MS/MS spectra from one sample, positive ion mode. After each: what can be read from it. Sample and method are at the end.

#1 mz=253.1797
BIG PEAKS [>40%]: 81.0706 [C6H9+]	83.0862 [C6H11+]	95.0861 [C7H11+]	98.9846	107.0860 [C8H11+]	109.1017 [C8H13+]	119.0858 [C9H11+]	121.1016	133.1015 [C10H13+]	135.1170 [C10H15+]	147.1170 [C11H15+]	161.1328 [C12H17+ (loss of C3H8O3)]	189.1639 [C14H21+ (loss of CH2O2 + H2O)]	235.1695 [C15H23O2+ (loss of H2O)]	253.1815 [C15H25O3+ precursor]
MID-SIZE PEAKS [10-40%]: 93.0704 [C7H9+]	99.0444 [C5H7O2+]	105.0704 [C8H9+]	111.0808 [C7H11O+]	137.0963 [C9H13O+]	207.1746 [C14H23O+ (loss of CH2O2)]	217.1950
Identity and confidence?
Composition C15H25O3+; not identified further. Retention time: 9.3 min.

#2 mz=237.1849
BIG PEAKS [>40%]: 119.0494 [C8H7O+]
MID-SIZE PEAKS [10-40%]: 81.0705 [C6H9+]	83.0498 [C5H7O+]	93.0704 [C7H9+]	95.0860 [C7H11+]	107.0859 [C8H11+]	109.0651 [C7H9O+]	109.1015 [C8H13+]	119.0857 [C9H11+]	121.1015	123.0808	133.1015 [C10H13+]	135.0442	135.1170 [C10H15+]	145.1011	159.1171 [C12H15+ (loss of C3H10O2)]	161.1327 [C12H17+ (loss of C3H8O2)]	177.1276 [C12H17O+ (loss of C3H8O)]	191.0704	201.1640 [C15H21+ (loss of 2 H2O)]	219.1741 [C15H23O+ (loss of H2O)]	237.1844 [C15H25O2+ precursor]
Which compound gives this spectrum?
Composition C15H25O2+; not identified further. Retention time: 9.3 min.

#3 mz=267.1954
BIG PEAKS [>40%]: 95.0861 [C7H11+]	109.1016 [C8H13+]	119.0495 [C8H7O+]	249.1851 [C16H25O2+ (loss of H2O)]	267.1951 [C16H27O3+ precursor]
MID-SIZE PEAKS [10-40%]: 81.0705 [C6H9+]	83.0861 [C6H11+]	93.0704 [C7H9+]	105.0704 [C8H9+]	107.0859 [C8H11+]	109.0653 [C7H9O+]	119.0858 [C9H11+]	121.1014	123.0806	123.1170 [C9H15+]	133.1013 [C10H13+]	135.1168 [C10H15+]	137.0960 [C9H13O+]	147.1169 [C11H15+]	151.1117 [C10H15O+]	161.1324 [C12H17+]	203.1793 [C15H23+ (loss of CH2O2 + H2O)]
What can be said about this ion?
Composition C16H27O3+; not identified further. Retention time: 9.3 min.

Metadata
Study organism: Lingulodinium
MS platform: Q Exactive
Material: sea spray aerosol (PPL extracted)
Setting: coastal pier, red tide bloom
Method: positive mode
Data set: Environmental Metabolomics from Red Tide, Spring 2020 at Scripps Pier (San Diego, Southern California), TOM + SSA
